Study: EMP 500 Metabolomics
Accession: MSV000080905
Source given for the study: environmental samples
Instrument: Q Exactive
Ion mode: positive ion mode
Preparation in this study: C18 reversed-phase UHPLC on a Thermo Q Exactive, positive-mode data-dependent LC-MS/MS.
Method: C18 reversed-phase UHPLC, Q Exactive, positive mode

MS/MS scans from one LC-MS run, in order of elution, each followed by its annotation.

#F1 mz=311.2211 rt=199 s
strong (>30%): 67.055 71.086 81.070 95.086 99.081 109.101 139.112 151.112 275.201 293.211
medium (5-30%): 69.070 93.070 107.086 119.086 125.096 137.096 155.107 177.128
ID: The ion is C18H31O4+. (p = 1.00).
Peak formulas, by exact mass: 67.055 = C5H7+ | 69.070 = C5H9+ | 71.086 = C5H11+ | 81.070 = C6H9+ | 93.070 = C7H9+ | 95.086 = C7H11+ | 99.081 = C6H11O+ | 107.086 = C8H11+ | 109.101 = C8H13+ | 119.086 = C9H11+ (C9H20O4 lost) | 125.096 = C8H13O+ (C10H18O3 lost) | 137.096 = C9H13O+ (C9H18O3 lost) | 139.112 = C9H15O+ (C9H16O3 lost) | 151.112 = C10H15O+ (C8H16O3 lost) | 155.107 = C9H15O2+ (C9H16O2 lost) | 177.128 = C12H17O+ (C6H14O3 lost) | 275.201 = C18H27O2+ (2 H2O lost) | 293.211 = C18H29O3+ (H2O lost)

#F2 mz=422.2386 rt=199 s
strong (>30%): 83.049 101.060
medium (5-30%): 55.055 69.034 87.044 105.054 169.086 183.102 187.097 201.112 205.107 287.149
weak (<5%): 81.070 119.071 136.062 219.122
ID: Ion C19H36NO9+, likely [M+NH4]+ of C19H32O9; structure open. Class: Carboxylic acids and derivatives. (p = 0.95).
Peak formulas, by exact mass: 55.055 = C4H7+ | 69.034 = C4H5O+ | 83.049 = C5H7O+ | 87.044 = C4H7O2+ | 101.060 = C5H9O2+ | 105.054 = C4H9O3+ | 119.071 = C5H11O3+ | 169.086 = C9H13O3+ | 183.102 = C10H15O3+ | 187.097 = C9H15O4+ | 201.112 = C10H17O4+ | 205.107 = C9H17O5+ | 287.149 = C14H23O6+ (C5H13NO3 lost)

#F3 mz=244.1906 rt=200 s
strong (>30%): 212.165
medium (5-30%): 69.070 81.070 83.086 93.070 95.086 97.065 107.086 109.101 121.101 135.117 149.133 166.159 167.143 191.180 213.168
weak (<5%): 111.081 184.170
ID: Ion C13H26NO3+, likely [M+H]+ of C13H25NO3; structure open. Class: Fatty Acyls. (p = 0.98).
Peak formulas, by exact mass: 69.070 = C5H9+ (C8H17NO3 lost) | 81.070 = C6H9+ (C7H17NO3 lost) | 83.086 = C6H11+ (C7H15NO3 lost) | 93.070 = C7H9+ (C6H17NO3 lost) | 95.086 = C7H11+ (C6H15NO3 lost) | 97.065 = C6H9O+ (C7H17NO2 lost) | 107.086 = C8H11+ (C5H15NO3 lost) | 109.101 = C8H13+ (C5H13NO3 lost) | 111.081 = C7H11O+ (C6H15NO2 lost) | 121.101 = C9H13+ (C4H13NO3 lost) | 135.117 = C10H15+ (C3H11NO3 lost) | 149.133 = C11H17+ (C2H9NO3 lost) | 166.159 = C11H20N+ (C2H6O3 lost) | 167.143 = C11H19O+ (C2H7NO2 lost) | 184.170 = C11H22NO+ (C2H4O2 lost) | 212.165 = C12H22NO2+ (CH4O lost)

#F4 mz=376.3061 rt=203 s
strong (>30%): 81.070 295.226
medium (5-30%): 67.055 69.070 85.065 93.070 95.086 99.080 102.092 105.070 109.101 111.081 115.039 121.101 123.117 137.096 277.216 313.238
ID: The ion is C20H42NO5+. Class: Fatty Acyls. (p = 0.98).
Peak formulas, by exact mass: 67.055 = C5H7+ | 69.070 = C5H9+ | 81.070 = C6H9+ | 85.065 = C5H9O+ | 93.070 = C7H9+ | 95.086 = C7H11+ | 99.080 = C6H11O+ | 105.070 = C8H9+ | 109.101 = C8H13+ | 111.081 = C7H11O+ | 115.039 = C5H7O3+ | 121.101 = C9H13+ | 123.117 = C9H15+ | 137.096 = C9H13O+ | 277.216 = C18H29O2+ (C2H13NO3 lost) | 295.226 = C18H31O3+ (C2H11NO2 lost) | 313.238 = C18H33O4+ (C2H9NO lost)

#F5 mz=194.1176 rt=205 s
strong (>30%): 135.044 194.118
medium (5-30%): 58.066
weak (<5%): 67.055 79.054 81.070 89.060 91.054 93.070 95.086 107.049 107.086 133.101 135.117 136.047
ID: The ion is C11H16NO2+. (p = 1.00).
Peak formulas, by exact mass: 58.066 = C3H8N+ (C8H8O2 lost) | 81.070 = C6H9+ (C5H7NO2 lost) | 93.070 = C7H9+ (C4H7NO2 lost) | 107.049 = C7H7O+ (C4H9NO lost) | 135.044 = C8H7O2+ (C3H9N lost) | 194.118 = precursor
Structure candidates for C11H16NO2 [M]+, most likely first: (4-carboxyphenyl)methyl-trimethylazanium, C[N+](C)(C)Cc1ccc(C(=O)O)cc1: 0.30 | something else: 0.70

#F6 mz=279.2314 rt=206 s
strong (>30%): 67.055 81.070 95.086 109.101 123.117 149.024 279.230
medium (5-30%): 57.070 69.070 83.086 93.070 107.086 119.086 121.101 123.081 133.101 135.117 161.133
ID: FA 18:2;O, C18H32O3, [M+H-H2O]+ (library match). The places of the oxygens and of any double bond are not determined. Belongs to fatty acid.
Peak formulas, by exact mass: 57.070 = C4H9+ | 67.055 = C5H7+ | 69.070 = C5H9+ | 81.070 = C6H9+ (C12H22O2 lost) | 83.086 = C6H11+ (C12H20O2 lost) | 93.070 = C7H9+ (C11H22O2 lost) | 95.086 = C7H11+ (C11H20O2 lost) | 107.086 = C8H11+ (C10H20O2 lost) | 109.101 = C8H13+ (C10H18O2 lost) | 119.086 = C9H11+ (C9H20O2 lost) | 121.101 = C9H13+ (C9H18O2 lost) | 123.081 = C8H11O+ (C10H20O lost) | 123.117 = C9H15+ (C9H16O2 lost) | 133.101 = C10H13+ (C8H18O2 lost) | 135.117 = C10H15+ (C8H16O2 lost) | 279.230 = precursor

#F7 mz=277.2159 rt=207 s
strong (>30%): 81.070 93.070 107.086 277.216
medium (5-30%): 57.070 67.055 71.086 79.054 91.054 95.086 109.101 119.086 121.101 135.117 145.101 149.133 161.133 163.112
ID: FA 18:4, C18H28O2, [M+H]+ (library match). Double-bond position and branching are not determined. Belongs to fatty acid. Possibly an in-source product of F4.
Peak formulas, by exact mass: 57.070 = C4H9+ | 67.055 = C5H7+ | 71.086 = C5H11+ | 79.054 = C6H7+ (C12H22O2 lost) | 81.070 = C6H9+ (C12H20O2 lost) | 91.054 = C7H7+ (C11H22O2 lost) | 93.070 = C7H9+ (C11H20O2 lost) | 95.086 = C7H11+ (C11H18O2 lost) | 107.086 = C8H11+ (C10H18O2 lost) | 109.101 = C8H13+ (C10H16O2 lost) | 119.086 = C9H11+ (C9H18O2 lost) | 121.101 = C9H13+ (C9H16O2 lost) | 135.117 = C10H15+ (C8H14O2 lost) | 145.101 = C11H13+ (C7H16O2 lost) | 149.133 = C11H17+ (C7H12O2 lost) | 161.133 = C12H17+ (C6H12O2 lost) | 163.112 = C11H15O+ (C7H14O lost) | 277.216 = precursor

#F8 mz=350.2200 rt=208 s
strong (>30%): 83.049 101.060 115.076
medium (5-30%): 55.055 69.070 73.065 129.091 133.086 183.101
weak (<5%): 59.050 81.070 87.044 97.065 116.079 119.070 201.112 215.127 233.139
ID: Ion C16H32NO7+, likely [M+NH4]+ of C16H28O7; structure open. (p = 0.99).
Peak formulas, by exact mass: 55.055 = C4H7+ | 69.070 = C5H9+ | 73.065 = C4H9O+ | 83.049 = C5H7O+ | 87.044 = C4H7O2+ | 97.065 = C6H9O+ | 101.060 = C5H9O2+ | 115.076 = C6H11O2+ | 129.091 = C7H13O2+ | 133.086 = C6H13O3+ | 183.101 = C10H15O3+ (C6H17NO4 lost) | 201.112 = C10H17O4+ (C6H15NO3 lost) | 215.127 = C11H19O4+ (C5H13NO3 lost) | 233.139 = C11H21O5+ (C5H11NO2 lost)

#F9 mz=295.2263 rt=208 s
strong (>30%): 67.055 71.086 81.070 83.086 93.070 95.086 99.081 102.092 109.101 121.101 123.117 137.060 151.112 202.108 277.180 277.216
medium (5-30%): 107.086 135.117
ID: The ion is C18H31O3+. (p = 1.00).
Peak formulas, by exact mass: 67.055 = C5H7+ | 71.086 = C5H11+ | 81.070 = C6H9+ | 83.086 = C6H11+ | 93.070 = C7H9+ | 95.086 = C7H11+ | 99.081 = C6H11O+ (C12H20O2 lost) | 107.086 = C8H11+ (C10H20O3 lost) | 109.101 = C8H13+ (C10H18O3 lost) | 121.101 = C9H13+ (C9H18O3 lost) | 123.117 = C9H15+ (C9H16O3 lost) | 135.117 = C10H15+ (C8H16O3 lost) | 137.060 = C8H9O2+ (C10H22O lost) | 151.112 = C10H15O+ (C8H16O2 lost) | 277.216 = C18H29O2+ (H2O lost)

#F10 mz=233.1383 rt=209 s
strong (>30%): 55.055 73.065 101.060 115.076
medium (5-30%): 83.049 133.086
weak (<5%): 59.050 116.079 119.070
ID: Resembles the [M+H]+ spectrum of Ethylene glycol diglycidyl ether (C(COCC1CO1)OCC1CO1, m/z 175.0965); the precursor differs by +C3H6O. 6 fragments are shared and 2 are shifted. Likely C11H20O5, observed as [M+H]+. The link is tentative.
Peak formulas, by exact mass: 55.055 = C4H7+ (C7H14O5 lost) | 59.050 = C3H7O+ (C8H14O4 lost) | 73.065 = C4H9O+ (C7H12O4 lost) | 83.049 = C5H7O+ (C6H14O4 lost) | 101.060 = C5H9O2+ (C6H12O3 lost) | 115.076 = C6H11O2+ (C5H10O3 lost) | 119.070 = C5H11O3+ (C6H10O2 lost) | 133.086 = C6H13O3+ (C5H8O2 lost)

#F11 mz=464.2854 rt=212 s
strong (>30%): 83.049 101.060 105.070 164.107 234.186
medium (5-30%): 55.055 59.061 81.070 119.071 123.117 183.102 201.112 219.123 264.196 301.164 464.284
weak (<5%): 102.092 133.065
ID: The ion is C22H42NO9+. (p = 0.93).
Peak formulas, by exact mass: 55.055 = C4H7+ | 81.070 = C6H9+ | 83.049 = C5H7O+ | 101.060 = C5H9O2+ | 105.070 = C8H9+ | 119.071 = C5H11O3+ | 123.117 = C9H15+ | 133.065 = C9H9O+ | 164.107 = C10H14NO+ | 183.102 = C10H15O3+ | 201.112 = C10H17O4+ | 219.123 = C10H19O5+ | 234.186 = C15H24NO+ | 301.164 = C15H25O6+ (C7H17NO3 lost) | 464.284 = precursor

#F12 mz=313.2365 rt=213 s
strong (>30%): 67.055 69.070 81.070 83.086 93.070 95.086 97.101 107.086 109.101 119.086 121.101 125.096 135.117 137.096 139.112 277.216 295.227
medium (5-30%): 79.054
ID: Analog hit: FA 18:2;O3 | [M+H-H2O]+ | delta +2.0157 | +H2. (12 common, 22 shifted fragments) That gives C18H33O4+. Reads as two more hydrogens (a reduced form). Treat the relationship as a lead only.
Peak formulas, by exact mass: 67.055 = C5H7+ | 69.070 = C5H9+ | 79.054 = C6H7+ | 81.070 = C6H9+ | 83.086 = C6H11+ | 93.070 = C7H9+ | 95.086 = C7H11+ | 97.101 = C7H13+ | 107.086 = C8H11+ | 109.101 = C8H13+ | 119.086 = C9H11+ (C9H22O4 lost) | 121.101 = C9H13+ (C9H20O4 lost) | 125.096 = C8H13O+ (C10H20O3 lost) | 135.117 = C10H15+ (C8H18O4 lost) | 137.096 = C9H13O+ (C9H20O3 lost) | 139.112 = C9H15O+ (C9H18O3 lost) | 277.216 = C18H29O2+ (2 H2O lost) | 295.227 = C18H31O3+ (H2O lost)

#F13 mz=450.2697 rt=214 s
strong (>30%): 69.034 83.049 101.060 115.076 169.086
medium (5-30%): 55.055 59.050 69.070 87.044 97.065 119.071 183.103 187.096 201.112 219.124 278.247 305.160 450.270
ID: Ion C21H40NO9+, likely [M+NH4]+ of C21H36O9; structure open. Class: Carboxylic acids and derivatives. (p = 0.98).
Peak formulas, by exact mass: 55.055 = C4H7+ | 59.050 = C3H7O+ | 69.034 = C4H5O+ | 69.070 = C5H9+ | 83.049 = C5H7O+ | 87.044 = C4H7O2+ | 97.065 = C6H9O+ | 101.060 = C5H9O2+ | 115.076 = C6H11O2+ | 119.071 = C5H11O3+ | 169.086 = C9H13O3+ | 183.103 = C10H15O3+ | 187.096 = C9H15O4+ | 201.112 = C10H17O4+ | 219.124 = C10H19O5+ | 278.247 = C18H32NO+ (C3H8O8 lost) | 305.160 = C14H25O7+ (C7H15NO2 lost) | 450.270 = precursor

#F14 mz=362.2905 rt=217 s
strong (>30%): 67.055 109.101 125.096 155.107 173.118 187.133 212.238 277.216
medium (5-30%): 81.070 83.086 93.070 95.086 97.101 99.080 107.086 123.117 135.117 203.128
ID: The ion is C19H40NO5+. Class: Fatty Acyls. (p = 1.00).
Peak formulas, by exact mass: 67.055 = C5H7+ | 81.070 = C6H9+ | 83.086 = C6H11+ | 93.070 = C7H9+ | 95.086 = C7H11+ | 97.101 = C7H13+ | 99.080 = C6H11O+ | 107.086 = C8H11+ | 109.101 = C8H13+ | 123.117 = C9H15+ | 125.096 = C8H13O+ | 135.117 = C10H15+ | 155.107 = C9H15O2+ | 173.118 = C9H17O3+ (C10H23NO2 lost) | 187.133 = C10H19O3+ (C9H21NO2 lost) | 203.128 = C10H19O4+ (C9H21NO lost) | 212.238 = C14H30N+ (C5H10O5 lost) | 277.216 = C18H29O2+ (CH11NO3 lost)

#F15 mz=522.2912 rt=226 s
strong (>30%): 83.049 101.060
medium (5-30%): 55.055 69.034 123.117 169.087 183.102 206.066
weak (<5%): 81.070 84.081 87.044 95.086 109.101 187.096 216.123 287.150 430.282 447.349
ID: Ion C24H44NO11+, likely [M+NH4]+ of C24H40O11; structure open. Class: Carboxylic acids and derivatives. (p = 0.94).
Peak formulas, by exact mass: 55.055 = C4H7+ | 69.034 = C4H5O+ | 83.049 = C5H7O+ | 87.044 = C4H7O2+ | 101.060 = C5H9O2+ | 109.101 = C8H13+ | 123.117 = C9H15+ | 169.087 = C9H13O3+ | 183.102 = C10H15O3+ | 187.096 = C9H15O4+ | 206.066 = C7H12NO6+ | 216.123 = C10H18NO4+ | 430.282 = C22H40NO7+ (C2H4O4 lost)

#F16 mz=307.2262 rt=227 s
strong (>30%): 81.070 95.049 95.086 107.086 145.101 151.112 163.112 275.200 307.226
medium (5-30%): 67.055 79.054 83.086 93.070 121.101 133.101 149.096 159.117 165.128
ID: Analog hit: FA 18:3;O2 | [M+H-H2O]+ | delta +14.0157 | +CH2. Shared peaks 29, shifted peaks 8. That gives C19H31O3+. Reads as one more CH2 (methylated form or homolog). The link is tentative.
Peak formulas, by exact mass: 67.055 = C5H7+ | 79.054 = C6H7+ | 81.070 = C6H9+ | 83.086 = C6H11+ | 93.070 = C7H9+ | 95.049 = C6H7O+ | 95.086 = C7H11+ | 107.086 = C8H11+ | 121.101 = C9H13+ (C10H18O3 lost) | 133.101 = C10H13+ (C9H18O3 lost) | 145.101 = C11H13+ (C8H18O3 lost) | 149.096 = C10H13O+ (C9H18O2 lost) | 151.112 = C10H15O+ (C9H16O2 lost) | 159.117 = C12H15+ (C7H16O3 lost) | 163.112 = C11H15O+ (C8H16O2 lost) | 165.128 = C11H17O+ (C8H14O2 lost) | 275.200 = C18H27O2+ (CH4O lost) | 307.226 = precursor

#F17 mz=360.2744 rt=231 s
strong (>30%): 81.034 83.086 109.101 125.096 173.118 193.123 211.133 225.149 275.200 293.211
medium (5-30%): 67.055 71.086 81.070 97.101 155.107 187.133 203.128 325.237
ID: Ion C19H38NO5+, likely [M+NH4]+ of C19H34O5; structure open. Class: Fatty Acyls. (p = 0.99).
Peak formulas, by exact mass: 67.055 = C5H7+ | 71.086 = C5H11+ | 81.034 = C5H5O+ | 81.070 = C6H9+ | 83.086 = C6H11+ | 97.101 = C7H13+ | 109.101 = C8H13+ | 125.096 = C8H13O+ | 155.107 = C9H15O2+ | 173.118 = C9H17O3+ (C10H21NO2 lost) | 187.133 = C10H19O3+ (C9H19NO2 lost) | 193.123 = C12H17O2+ (C7H21NO3 lost) | 203.128 = C10H19O4+ (C9H19NO lost) | 275.200 = C18H27O2+ (CH11NO3 lost) | 293.211 = C18H29O3+ (CH9NO2 lost) | 325.237 = C19H33O4+ (H2O + NH3 lost)

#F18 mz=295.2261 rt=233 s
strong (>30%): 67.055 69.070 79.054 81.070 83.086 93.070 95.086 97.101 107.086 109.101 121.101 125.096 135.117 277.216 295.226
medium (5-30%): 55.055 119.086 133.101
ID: The ion is C18H31O3+. (p = 1.00).
Peak formulas, by exact mass: 55.055 = C4H7+ | 67.055 = C5H7+ | 69.070 = C5H9+ | 79.054 = C6H7+ | 81.070 = C6H9+ | 83.086 = C6H11+ | 93.070 = C7H9+ | 95.086 = C7H11+ | 97.101 = C7H13+ (C11H18O3 lost) | 107.086 = C8H11+ (C10H20O3 lost) | 109.101 = C8H13+ (C10H18O3 lost) | 119.086 = C9H11+ (C9H20O3 lost) | 121.101 = C9H13+ (C9H18O3 lost) | 125.096 = C8H13O+ (C10H18O2 lost) | 133.101 = C10H13+ (C8H18O3 lost) | 135.117 = C10H15+ (C8H16O3 lost) | 277.216 = C18H29O2+ (H2O lost) | 295.226 = precursor

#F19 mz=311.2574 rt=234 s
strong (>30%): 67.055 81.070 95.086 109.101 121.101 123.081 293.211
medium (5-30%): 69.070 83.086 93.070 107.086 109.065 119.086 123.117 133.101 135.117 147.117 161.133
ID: The ion is C19H35O3+. Class: Fatty Acyls. (p = 1.00).
Peak formulas, by exact mass: 67.055 = C5H7+ | 69.070 = C5H9+ | 81.070 = C6H9+ | 83.086 = C6H11+ | 93.070 = C7H9+ | 95.086 = C7H11+ | 107.086 = C8H11+ | 109.065 = C7H9O+ | 109.101 = C8H13+ | 119.086 = C9H11+ (C10H24O3 lost) | 121.101 = C9H13+ (C10H22O3 lost) | 123.081 = C8H11O+ (C11H24O2 lost) | 123.117 = C9H15+ (C10H20O3 lost) | 133.101 = C10H13+ (C9H22O3 lost) | 135.117 = C10H15+ (C9H20O3 lost) | 147.117 = C11H15+ (C8H20O3 lost) | 161.133 = C12H17+ (C7H18O3 lost)

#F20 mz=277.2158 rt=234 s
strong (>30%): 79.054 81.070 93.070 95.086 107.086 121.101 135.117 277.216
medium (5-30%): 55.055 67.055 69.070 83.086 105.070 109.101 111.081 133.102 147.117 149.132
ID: The ion is C18H29O2+. (p = 1.00).
Peak formulas, by exact mass: 55.055 = C4H7+ | 67.055 = C5H7+ | 69.070 = C5H9+ | 79.054 = C6H7+ (C12H22O2 lost) | 81.070 = C6H9+ (C12H20O2 lost) | 83.086 = C6H11+ (C12H18O2 lost) | 93.070 = C7H9+ (C11H20O2 lost) | 95.086 = C7H11+ (C11H18O2 lost) | 105.070 = C8H9+ (C10H20O2 lost) | 107.086 = C8H11+ (C10H18O2 lost) | 109.101 = C8H13+ (C10H16O2 lost) | 111.081 = C7H11O+ (C11H18O lost) | 121.101 = C9H13+ (C9H16O2 lost) | 133.102 = C10H13+ (C8H16O2 lost) | 135.117 = C10H15+ (C8H14O2 lost) | 147.117 = C11H15+ (C7H14O2 lost) | 149.132 = C11H17+ (C7H12O2 lost) | 277.216 = precursor
